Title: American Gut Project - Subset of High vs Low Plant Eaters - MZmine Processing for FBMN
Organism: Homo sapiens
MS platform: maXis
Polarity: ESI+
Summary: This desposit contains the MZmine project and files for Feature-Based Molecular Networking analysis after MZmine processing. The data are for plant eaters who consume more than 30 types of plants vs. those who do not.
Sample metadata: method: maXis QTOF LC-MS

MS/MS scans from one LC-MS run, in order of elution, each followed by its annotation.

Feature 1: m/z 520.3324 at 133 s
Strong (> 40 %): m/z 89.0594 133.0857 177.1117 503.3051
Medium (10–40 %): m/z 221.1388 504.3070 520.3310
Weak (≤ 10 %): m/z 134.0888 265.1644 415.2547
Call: Level 3: C22H46O12 | [M+NH4]+ | undecaethylene glycol or isomer | OCCOCCOCCOCCOCCOCCOCCOCCOCCOCCOCCO. (Organic oxygen compounds > Organooxygen compounds).
Annotated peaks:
- 89.0594 = C4H9O2+
- 133.0857 = C6H13O3+
- 177.1117 = C8H17O4+
- 221.1388 = C10H21O5+
- 503.3051 = C22H47O12+ loss of NH3
- 520.3310 = C22H50NO12+ precursor

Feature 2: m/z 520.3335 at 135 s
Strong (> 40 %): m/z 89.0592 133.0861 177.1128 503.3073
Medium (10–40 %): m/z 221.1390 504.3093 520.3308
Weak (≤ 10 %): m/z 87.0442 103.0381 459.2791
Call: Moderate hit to undecaethylene glycol, OCCOCCOCCOCCOCCOCCOCCOCCOCCOCCOCCO; C22H46O12 as [M+NH4]+. The formula is firmer than the structure.
Annotated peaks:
- 87.0442 = C4H7O2+
- 89.0592 = C4H9O2+
- 133.0861 = C6H13O3+
- 177.1128 = C8H17O4+
- 221.1390 = C10H21O5+
- 503.3073 = C22H47O12+ loss of NH3
- 520.3308 = C22H50NO12+ precursor

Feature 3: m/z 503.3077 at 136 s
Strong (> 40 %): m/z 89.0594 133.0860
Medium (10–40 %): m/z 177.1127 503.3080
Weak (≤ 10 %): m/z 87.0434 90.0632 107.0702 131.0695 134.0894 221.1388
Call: Neutral formula C22H46O12 ([M+H]+); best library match undecaethylene glycol, SMILES OCCOCCOCCOCCOCCOCCOCCOCCOCCOCCOCCO. No standard was run, so an isomer is possible. May be an in-source fragment of 1.
Annotated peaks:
- 87.0434 = C4H7O2+
- 89.0594 = C4H9O2+ (piece *CCOCCO)
- 107.0702 = C4H11O3+ (piece *OCCOCCO)
- 131.0695 = C6H11O3+
- 133.0860 = C6H13O3+ (piece *CCOCCOCCO)
- 177.1127 = C8H17O4+ (piece *CCOCCOCCOCCO)
- 221.1388 = C10H21O5+ (piece *CCOCCOCCOCCOCCO)
- 503.3080 = C22H47O12+ precursor

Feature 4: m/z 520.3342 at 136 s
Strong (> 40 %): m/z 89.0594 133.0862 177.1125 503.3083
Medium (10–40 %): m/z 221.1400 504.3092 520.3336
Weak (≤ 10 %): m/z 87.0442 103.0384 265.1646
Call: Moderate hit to undecaethylene glycol, OCCOCCOCCOCCOCCOCCOCCOCCOCCOCCOCCO; C22H46O12 as [M+NH4]+. The formula is firmer than the structure. (Organic oxygen compounds / Organooxygen compounds).
Annotated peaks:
- 87.0442 = C4H7O2+
- 89.0594 = C4H9O2+
- 133.0862 = C6H13O3+
- 177.1125 = C8H17O4+
- 221.1400 = C13H19NO2+•
- 503.3083 = C22H47O12+ loss of NH3
- 520.3336 = C22H50NO12+ precursor

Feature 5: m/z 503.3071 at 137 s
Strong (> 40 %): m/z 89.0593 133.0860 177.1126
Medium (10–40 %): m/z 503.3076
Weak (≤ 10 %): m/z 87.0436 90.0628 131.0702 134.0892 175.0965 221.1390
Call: Putatively undecaethylene glycol (C22H46O12, [M+H]+): OCCOCCOCCOCCOCCOCCOCCOCCOCCOCCOCCO. Belongs to Organic oxygen compounds > Organooxygen compounds. Possibly an in-source product of 1.
Annotated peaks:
- 87.0436 = C4H7O2+
- 89.0593 = C4H9O2+ (piece *CCOCCO)
- 131.0702 = C6H11O3+
- 133.0860 = C6H13O3+ (piece *CCOCCOCCO)
- 175.0965 = C8H15O4+
- 177.1126 = C8H17O4+ (piece *CCOCCOCCOCCO)
- 221.1390 = C10H21O5+ (piece *CCOCCOCCOCCOCCO)
- 503.3076 = C22H47O12+ precursor

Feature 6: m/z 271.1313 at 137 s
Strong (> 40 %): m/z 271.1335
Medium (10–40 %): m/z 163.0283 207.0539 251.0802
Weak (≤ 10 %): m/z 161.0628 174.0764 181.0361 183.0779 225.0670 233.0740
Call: Unknown.

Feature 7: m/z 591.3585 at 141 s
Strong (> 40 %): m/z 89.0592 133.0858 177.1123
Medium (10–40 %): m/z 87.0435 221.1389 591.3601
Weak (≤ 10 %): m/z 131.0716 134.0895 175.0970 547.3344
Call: HO-PEG13-OH, C26H54O14, [M+H]+, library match (level 2). SMILES OCCOCCOCCOCCOCCOCCOCCOCCOCCOCCOCCOCCOCCO.
Annotated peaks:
- 87.0435 = C4H7O2+
- 89.0592 = C4H9O2+ (piece *CCOCCO)
- 133.0858 = C6H13O3+ (piece *CCOCCOCCO)
- 175.0970 = C8H15O4+
- 177.1123 = C8H17O4+ (piece *CCOCCOCCOCCO)
- 221.1389 = C10H21O5+ (piece *CCOCCOCCOCCOCCO)
- 591.3601 = C26H55O14+ precursor

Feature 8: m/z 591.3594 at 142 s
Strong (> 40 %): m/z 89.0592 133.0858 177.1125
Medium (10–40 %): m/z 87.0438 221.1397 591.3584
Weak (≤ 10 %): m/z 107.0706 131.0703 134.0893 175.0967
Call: [M+H]+ of HO-PEG13-OH (C26H54O14); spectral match. OCCOCCOCCOCCOCCOCCOCCOCCOCCOCCOCCOCCOCCO.
Annotated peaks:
- 87.0438 = C4H7O2+
- 89.0592 = C4H9O2+ (piece *CCOCCO)
- 131.0703 = C6H11O3+
- 133.0858 = C6H13O3+ (piece *CCOCCOCCO)
- 175.0967 = C8H15O4+
- 177.1125 = C8H17O4+ (piece *CCOCCOCCOCCO)
- 221.1397 = C10H21O5+ (piece *CCOCCOCCOCCOCCO)
- 591.3584 = C26H55O14+ precursor

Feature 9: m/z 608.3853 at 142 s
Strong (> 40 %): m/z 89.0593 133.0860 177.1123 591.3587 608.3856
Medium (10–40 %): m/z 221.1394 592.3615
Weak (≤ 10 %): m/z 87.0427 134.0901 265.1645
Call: C26H54O14, [M+NH4]+: HO-PEG13-OH or an isomer (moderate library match). OCCOCCOCCOCCOCCOCCOCCOCCOCCOCCOCCOCCOCCO.
Annotated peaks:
- 89.0593 = C4H9O2+
- 133.0860 = C6H13O3+
- 177.1123 = C8H17O4+
- 221.1394 = C10H21O5+
- 265.1645 = C12H25O6+
- 608.3856 = C26H58NO14+ precursor

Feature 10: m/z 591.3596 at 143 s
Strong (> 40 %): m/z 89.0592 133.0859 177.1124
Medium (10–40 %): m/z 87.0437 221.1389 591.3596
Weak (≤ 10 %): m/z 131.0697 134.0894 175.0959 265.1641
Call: Neutral formula C26H54O14 ([M+H]+); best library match HO-PEG13-OH, SMILES OCCOCCOCCOCCOCCOCCOCCOCCOCCOCCOCCOCCOCCO. Regioisomers cannot be ruled out by MS2. Co-elutes with 9, which gives this ion as a fragment: possibly formed in the source.
Annotated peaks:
- 87.0437 = C4H7O2+
- 89.0592 = C4H9O2+ (piece *CCOCCO)
- 131.0697 = C6H11O3+
- 133.0859 = C6H13O3+ (piece *CCOCCOCCO)
- 175.0959 = C8H15O4+
- 177.1124 = C8H17O4+ (piece *CCOCCOCCOCCO)
- 221.1389 = C10H21O5+ (piece *CCOCCOCCOCCOCCO)
- 265.1641 = C12H25O6+ (piece *CCOCCOCCOCCOCCOCCO)
- 591.3596 = C26H55O14+ precursor

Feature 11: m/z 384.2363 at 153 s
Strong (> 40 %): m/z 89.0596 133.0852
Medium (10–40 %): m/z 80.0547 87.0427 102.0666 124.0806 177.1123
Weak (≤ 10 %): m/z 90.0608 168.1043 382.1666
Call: Ion C18H35NNaO6+, likely [M+Na]+ of C18H35NO6; structure open. Likely class: Carboxylic acids and derivatives. Another ion of the same compound would help confirm this. (p = 0.90).
Annotated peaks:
- 89.0596 = C4H9O2+
- 133.0852 = C6H13O3+
- 177.1123 = C8H17O4+

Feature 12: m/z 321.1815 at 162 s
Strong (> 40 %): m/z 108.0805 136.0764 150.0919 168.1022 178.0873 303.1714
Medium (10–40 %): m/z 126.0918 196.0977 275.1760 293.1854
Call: Ion C17H25N2O4+, likely [M+H]+ of C17H24N2O4; structure open. (p = 0.90).
Annotated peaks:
- 108.0805 = C7H10N+
- 126.0918 = C7H12NO+
- 136.0764 = C8H10NO+
- 150.0919 = C9H12NO+
- 168.1022 = C9H14NO2+
- 178.0873 = C10H12NO2+
- 196.0977 = C10H14NO3+
- 275.1760 = C16H23N2O2+ loss of CH2O2
- 293.1854 = C16H25N2O3+ loss of CO
- 303.1714 = C17H23N2O3+ loss of H2O

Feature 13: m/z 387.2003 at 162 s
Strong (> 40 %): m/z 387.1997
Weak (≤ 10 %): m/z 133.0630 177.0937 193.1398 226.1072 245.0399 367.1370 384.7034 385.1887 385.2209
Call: No confident match or formula.

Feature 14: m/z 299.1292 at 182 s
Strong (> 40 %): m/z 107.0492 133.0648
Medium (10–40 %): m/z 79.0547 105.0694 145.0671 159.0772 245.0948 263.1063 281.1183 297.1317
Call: Tentative composition C18H19O4+. (p = 0.80).
Annotated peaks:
- 79.0547 = C6H7+
- 105.0694 = C8H9+
- 107.0492 = C7H7O+
- 133.0648 = C9H9O+
- 245.0948 = C18H13O+ loss of 3 H2O
- 263.1063 = C18H15O2+ loss of 2 H2O
- 281.1183 = C18H17O3+ loss of H2O

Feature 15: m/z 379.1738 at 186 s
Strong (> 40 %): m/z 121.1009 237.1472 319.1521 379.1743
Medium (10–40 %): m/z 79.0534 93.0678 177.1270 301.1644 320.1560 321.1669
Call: Ion C18H28NaO7+, likely [M+Na]+ of C18H28O7; structure open. Likely class: Carboxylic acids and derivatives. (p = 0.94).
Annotated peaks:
- 79.0534 = C6H7+
- 121.1009 = C9H13+
- 177.1270 = C12H17O+
- 301.1644 = C15H25O6+ loss of C3H3NaO
- 319.1521 = C16H24NaO5+ loss of C2H4O2
- 321.1669 = C16H26NaO5+ loss of C2H2O2
- 379.1743 = C18H28NaO7+ precursor

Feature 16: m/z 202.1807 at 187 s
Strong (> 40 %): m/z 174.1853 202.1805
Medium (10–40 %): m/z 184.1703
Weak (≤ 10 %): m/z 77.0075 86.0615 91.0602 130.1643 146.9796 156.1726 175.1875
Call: Ion C11H24NO2+, likely [M+H]+ of C11H23NO2; structure open. (p = 0.97).
Annotated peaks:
- 174.1853 = C10H24NO+ loss of CO
- 184.1703 = C11H22NO+ loss of H2O
- 202.1805 = C11H24NO2+ precursor
Chance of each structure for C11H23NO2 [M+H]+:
- 0.18 CCCCCCCCN(C=O)CCO (in silico)
- 0.82 not listed

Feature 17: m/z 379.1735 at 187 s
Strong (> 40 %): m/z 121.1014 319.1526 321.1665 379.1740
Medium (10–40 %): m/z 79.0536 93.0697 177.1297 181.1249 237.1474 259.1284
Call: Ion C18H28NaO7+, likely [M+Na]+ of C18H28O7; structure open. Likely class: Carboxylic acids and derivatives. (p = 0.95).
Annotated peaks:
- 79.0536 = C6H7+
- 93.0697 = C7H9+
- 121.1014 = C9H13+
- 319.1526 = C16H24NaO5+ loss of C2H4O2
- 321.1665 = C16H26NaO5+ loss of C2H2O2
- 379.1740 = C18H28NaO7+ precursor

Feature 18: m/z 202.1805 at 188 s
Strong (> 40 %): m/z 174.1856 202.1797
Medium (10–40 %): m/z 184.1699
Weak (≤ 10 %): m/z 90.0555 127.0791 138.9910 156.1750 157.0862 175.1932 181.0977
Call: Ion C11H24NO2+, likely [M+H]+ of C11H23NO2; structure open. (p = 0.97).
Annotated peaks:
- 156.1750 = C10H22N+ loss of CH2O2
- 174.1856 = C10H24NO+ loss of CO
- 184.1699 = C11H22NO+ loss of H2O
- 202.1797 = C11H24NO2+ precursor
Chance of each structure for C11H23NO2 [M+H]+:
- 0.18 CCCCCCCCN(C=O)CCO (in silico)
- 0.82 not listed

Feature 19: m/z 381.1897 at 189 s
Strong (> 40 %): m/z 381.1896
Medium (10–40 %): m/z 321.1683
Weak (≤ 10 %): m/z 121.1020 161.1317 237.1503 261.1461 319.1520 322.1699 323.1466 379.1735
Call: Ion C18H30NaO7+, likely [M+Na]+ of C18H30O7; structure open. (p = 0.96).
Annotated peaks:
- 121.1020 = C9H13+
- 161.1317 = C12H17+
- 261.1461 = C14H22NaO3+
- 381.1896 = C18H30NaO7+ precursor
Chance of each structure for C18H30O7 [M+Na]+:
- 0.16 2-[6-(2,4-diacetyloxybutyl)-3-methyloxan-2-yl]ethyl acetate, CC(=O)OCCC(CC1CCC(C)C(CCOC(C)=O)O1)OC(C)=O
- 0.84 not listed

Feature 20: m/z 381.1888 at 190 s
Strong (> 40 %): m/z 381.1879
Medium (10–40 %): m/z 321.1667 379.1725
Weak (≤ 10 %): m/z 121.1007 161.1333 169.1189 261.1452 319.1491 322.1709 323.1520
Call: Ion C18H30NaO7+, likely [M+Na]+ of C18H30O7; structure open. (p = 0.94).
Annotated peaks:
- 121.1007 = C9H13+
- 161.1333 = C12H17+
- 169.1189 = C8H18NaO2+
- 261.1452 = C14H22NaO3+
- 321.1667 = C16H26NaO5+ loss of C2H4O2
- 381.1879 = C18H30NaO7+ precursor
Chance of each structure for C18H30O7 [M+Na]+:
- 0.15 2-[6-(2,4-diacetyloxybutyl)-3-methyloxan-2-yl]ethyl acetate, CC(=O)OCCC(CC1CCC(C)C(CCOC(C)=O)O1)OC(C)=O
- 0.85 not listed

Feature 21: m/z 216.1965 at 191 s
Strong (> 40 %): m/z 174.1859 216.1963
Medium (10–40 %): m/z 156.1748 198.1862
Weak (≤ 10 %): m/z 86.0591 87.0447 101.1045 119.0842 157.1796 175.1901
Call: Ion C12H26NO2+, likely [M+H]+ of C12H25NO2; structure open. Likely class: Carboxylic acids and derivatives. (p = 0.98).
Annotated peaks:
- 86.0591 = C4H8NO+
- 87.0447 = C4H7O2+
- 156.1748 = C10H22N+ loss of C2H4O2
- 174.1859 = C10H24NO+ loss of C2H2O
- 198.1862 = C12H24NO+ loss of H2O
- 216.1963 = C12H26NO2+ precursor
Chance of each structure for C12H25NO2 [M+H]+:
- 0.20 CCCCCCCCN(CCO)C(C)=O (in silico)
- 0.80 not listed

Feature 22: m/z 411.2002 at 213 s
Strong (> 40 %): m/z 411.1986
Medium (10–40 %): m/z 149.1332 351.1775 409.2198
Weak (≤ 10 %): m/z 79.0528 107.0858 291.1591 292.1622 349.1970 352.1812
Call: Ion C19H32NaO8+, likely [M+Na]+ of C19H32O8; structure open. Likely class: Carboxylic acids and derivatives. (p = 0.93).
Annotated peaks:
- 107.0858 = C8H11+
- 149.1332 = C11H17+
- 291.1591 = C17H23O4+
- 349.1970 = C18H30NaO5+ loss of CH2O3
- 351.1775 = C17H28NaO6+ loss of C2H4O2
- 411.1986 = C19H32NaO8+ precursor

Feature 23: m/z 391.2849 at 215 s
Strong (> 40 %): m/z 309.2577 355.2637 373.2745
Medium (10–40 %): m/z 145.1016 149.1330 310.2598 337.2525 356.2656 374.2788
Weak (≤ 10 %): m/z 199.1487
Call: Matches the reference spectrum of 12-Ketolithocholic acid. Formula C24H38O4, ion [M+H]+, structure CC(CCC(=O)O)C1CCC2C3CCC4CC(O)CCC4(C)C3CC(=O)C12C. (Lipids and lipid-like molecules > Steroids and steroid derivatives).
Annotated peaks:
- 145.1016 = C11H13+
- 149.1330 = C11H17+
- 199.1487 = C15H19+
- 309.2577 = C23H33+ loss of CH6O4
- 337.2525 = C24H33O+ loss of 3 H2O
- 355.2637 = C24H35O2+ loss of 2 H2O
- 373.2745 = C24H37O3+ loss of H2O

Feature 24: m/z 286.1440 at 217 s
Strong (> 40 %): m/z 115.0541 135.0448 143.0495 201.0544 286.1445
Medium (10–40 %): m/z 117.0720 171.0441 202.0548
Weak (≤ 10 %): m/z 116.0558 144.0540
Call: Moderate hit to Piperine, O=C(C=CC=Cc1ccc2c(c1)OCO2)N1CCCCC1; C17H19NO3 as [M+H]+. The formula is firmer than the structure.
Annotated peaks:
- 115.0541 = C9H7+
- 135.0448 = C8H7O2+
- 143.0495 = C10H7O+
- 171.0441 = C11H7O2+
- 201.0544 = C12H9O3+ loss of C5H11N
- 286.1445 = C17H20NO3+ precursor

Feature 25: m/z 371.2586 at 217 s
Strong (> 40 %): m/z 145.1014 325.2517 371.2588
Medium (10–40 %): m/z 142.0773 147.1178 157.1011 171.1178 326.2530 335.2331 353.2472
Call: Ion formula C24H35O3+; adduct and structure open. Likely class: Steroids and steroid derivatives. (p = 1.00).
Annotated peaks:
- 142.0773 = C11H10+•
- 145.1014 = C11H13+
- 147.1178 = C11H15+
- 157.1011 = C12H13+
- 171.1178 = C13H15+
- 325.2517 = C23H33O+ loss of CH2O2
- 353.2472 = C24H33O2+ loss of H2O
- 371.2588 = C24H35O3+ precursor

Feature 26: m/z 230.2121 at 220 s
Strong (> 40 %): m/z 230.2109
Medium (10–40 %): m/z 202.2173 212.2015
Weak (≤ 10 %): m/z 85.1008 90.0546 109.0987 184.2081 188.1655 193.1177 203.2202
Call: Ion C13H28NO2+, likely [M+H]+ of C13H27NO2; structure open. (p = 0.98).
Annotated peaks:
- 202.2173 = C12H28NO+ loss of CO
- 212.2015 = C13H26NO+ loss of H2O
- 230.2109 = C13H28NO2+ precursor

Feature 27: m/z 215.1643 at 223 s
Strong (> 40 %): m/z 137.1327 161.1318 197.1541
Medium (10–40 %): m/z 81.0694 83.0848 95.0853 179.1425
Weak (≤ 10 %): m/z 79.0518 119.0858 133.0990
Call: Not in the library, but it fragments like 3-hydroxylauric acid (CCCCCCCCCC(O)CC(=O)O) offset by -2.0157 = -H2. So [M+H]+ of C12H22O3. The link is tentative.
Annotated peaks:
- 81.0694 = C6H9+
- 83.0848 = C6H11+
- 95.0853 = C7H11+
- 119.0858 = C9H11+ loss of C3H12O3
- 137.1327 = C10H17+ loss of C2H6O3
- 161.1318 = C12H17+ loss of 3 H2O
- 179.1425 = C12H19O+ loss of 2 H2O
- 197.1541 = C12H21O2+ loss of H2O

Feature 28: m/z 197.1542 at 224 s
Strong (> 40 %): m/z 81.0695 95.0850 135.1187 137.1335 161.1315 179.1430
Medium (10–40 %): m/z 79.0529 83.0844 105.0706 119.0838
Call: Ion formula C12H21O2+; adduct and structure open. (p = 1.00).
Annotated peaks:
- 81.0695 = C6H9+
- 95.0850 = C7H11+
- 105.0706 = C8H9+ loss of C4H12O2
- 137.1335 = C10H17+ loss of C2H4O2
- 161.1315 = C12H17+ loss of 2 H2O
- 179.1430 = C12H19O+ loss of H2O

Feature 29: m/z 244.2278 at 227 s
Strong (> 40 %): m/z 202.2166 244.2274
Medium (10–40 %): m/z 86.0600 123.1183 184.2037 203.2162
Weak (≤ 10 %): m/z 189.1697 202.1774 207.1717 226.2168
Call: Ion C14H30NO2+, likely [M+H]+ of C14H29NO2; structure open. Likely class: Carboxylic acids and derivatives. (p = 0.95).
Annotated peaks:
- 86.0600 = C4H8NO+
- 202.2166 = C12H28NO+ loss of C2H2O
- 226.2168 = C14H28NO+ loss of H2O
- 244.2274 = C14H30NO2+ precursor
Chance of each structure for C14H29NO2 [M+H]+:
- 0.21 CCCCCCCCCCN(CCO)C(C)=O (in silico)
- 0.79 not listed

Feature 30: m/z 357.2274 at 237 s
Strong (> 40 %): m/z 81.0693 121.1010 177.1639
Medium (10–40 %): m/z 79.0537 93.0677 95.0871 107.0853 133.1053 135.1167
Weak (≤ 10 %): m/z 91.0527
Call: Ion C19H33O6+, likely [M+H]+ of C19H32O6; structure open. (p = 0.94).
Annotated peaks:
- 79.0537 = C6H7+
- 81.0693 = C6H9+
- 107.0853 = C8H11+
- 121.1010 = C9H13+
- 135.1167 = C10H15+
- 177.1639 = C13H21+

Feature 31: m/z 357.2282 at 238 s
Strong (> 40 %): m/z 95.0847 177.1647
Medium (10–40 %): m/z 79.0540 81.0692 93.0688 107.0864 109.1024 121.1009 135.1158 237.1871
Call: Ion C19H33O6+, likely [M+H]+ of C19H32O6; structure open. (p = 0.94).
Annotated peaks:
- 79.0540 = C6H7+
- 81.0692 = C6H9+
- 93.0688 = C7H9+
- 95.0847 = C7H11+
- 107.0864 = C8H11+
- 121.1009 = C9H13+
- 135.1158 = C10H15+
- 177.1647 = C13H21+

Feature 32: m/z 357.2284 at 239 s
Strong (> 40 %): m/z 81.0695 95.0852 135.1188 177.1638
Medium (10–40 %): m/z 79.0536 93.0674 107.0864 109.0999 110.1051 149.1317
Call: Ion C19H33O6+, likely [M+H]+ of C19H32O6; structure open. (p = 0.91).
Annotated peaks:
- 79.0536 = C6H7+
- 81.0695 = C6H9+
- 95.0852 = C7H11+
- 107.0864 = C8H11+
- 149.1317 = C11H17+
- 177.1638 = C13H21+

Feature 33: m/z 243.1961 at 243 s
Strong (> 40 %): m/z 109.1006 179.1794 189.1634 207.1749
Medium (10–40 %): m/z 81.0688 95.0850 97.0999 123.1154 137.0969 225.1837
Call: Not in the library, but it fragments like 3-hydroxylauric acid (CCCCCCCCCC(O)CC(=O)O) offset by +26.0157 = +C2H2. So [M+H]+ of C14H26O3. Likely change: C2H2 more (two carbons and a double bond). The formula is firmer than the structure.
Annotated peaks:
- 81.0688 = C6H9+
- 95.0850 = C7H11+
- 109.1006 = C8H13+
- 189.1634 = C14H21+ loss of 3 H2O
- 207.1749 = C14H23O+ loss of 2 H2O
- 225.1837 = C14H25O2+ loss of H2O

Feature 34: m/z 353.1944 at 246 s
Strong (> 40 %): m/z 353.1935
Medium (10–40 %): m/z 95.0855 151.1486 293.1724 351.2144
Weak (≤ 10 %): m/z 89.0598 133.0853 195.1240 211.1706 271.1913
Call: Ion C17H30NaO6+, likely [M+Na]+ of C17H30O6; structure open. (p = 0.95).
Annotated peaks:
- 89.0598 = C4H9O2+
- 95.0855 = C7H11+
- 133.0853 = C6H13O3+
- 151.1486 = C11H19+
- 211.1706 = C13H23O2+
- 271.1913 = C15H27O4+ loss of C2H3NaO2
- 293.1724 = C15H26NaO4+ loss of C2H4O2
- 353.1935 = C17H30NaO6+ precursor
Chance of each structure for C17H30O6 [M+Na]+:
- 0.05 CCCCCCCCC(OC(C)=O)C(COC(C)=O)OC(C)=O (in silico)
- 0.05 2,2-bis(acetyloxymethyl)nonyl acetate, CCCCCCCC(COC(C)=O)(COC(C)=O)COC(C)=O
- 0.90 not listed

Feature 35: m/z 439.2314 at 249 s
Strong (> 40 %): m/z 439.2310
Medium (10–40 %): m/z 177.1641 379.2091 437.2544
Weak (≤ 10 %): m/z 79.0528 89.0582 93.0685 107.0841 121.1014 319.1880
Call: Ion C21H36NaO8+, likely [M+Na]+ of C21H36O8; structure open. (p = 0.91).
Annotated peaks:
- 121.1014 = C9H13+
- 177.1641 = C13H21+
- 319.1880 = C17H28NaO4+
- 379.2091 = C19H32NaO6+ loss of C2H4O2
- 439.2310 = C21H36NaO8+ precursor

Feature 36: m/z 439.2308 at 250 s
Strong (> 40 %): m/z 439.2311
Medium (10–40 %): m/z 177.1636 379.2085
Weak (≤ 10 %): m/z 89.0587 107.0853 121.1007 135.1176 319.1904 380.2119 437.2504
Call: Ion C21H36NaO8+, likely [M+Na]+ of C21H36O8; structure open. Likely class: Carboxylic acids and derivatives. (p = 0.96).
Annotated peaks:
- 89.0587 = C4H9O2+
- 107.0853 = C8H11+
- 121.1007 = C9H13+
- 135.1176 = C10H15+
- 177.1636 = C13H21+
- 319.1904 = C19H27O4+
- 379.2085 = C19H32NaO6+ loss of C2H4O2
- 439.2311 = C21H36NaO8+ precursor

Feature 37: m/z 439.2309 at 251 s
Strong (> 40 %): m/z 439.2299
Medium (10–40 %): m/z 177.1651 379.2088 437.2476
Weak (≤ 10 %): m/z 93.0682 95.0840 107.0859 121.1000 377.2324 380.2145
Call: Ion C21H36NaO8+, likely [M+Na]+ of C21H36O8; structure open. (p = 0.94).
Annotated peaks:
- 107.0859 = C8H11+
- 121.1000 = C9H13+
- 379.2088 = C19H32NaO6+ loss of C2H4O2
- 439.2299 = C21H36NaO8+ precursor

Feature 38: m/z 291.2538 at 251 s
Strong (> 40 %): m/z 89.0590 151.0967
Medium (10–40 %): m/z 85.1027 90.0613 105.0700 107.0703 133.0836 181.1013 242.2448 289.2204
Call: Ion C16H35O4+, likely [M+H]+ of C16H34O4; structure open. (p = 0.95).
Annotated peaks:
- 105.0700 = C8H9+
- 107.0703 = C4H11O3+
- 151.0967 = C6H15O4+
Chance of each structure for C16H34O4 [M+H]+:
- 0.49 2-[2-(2-decoxyethoxy)ethoxy]ethanol, CCCCCCCCCCOCCOCCOCCO
- 0.03 2-[2-[2-(3-methylnonoxy)ethoxy]ethoxy]ethanol, CCCCCCC(C)CCOCCOCCOCCO
- 0.48 not listed
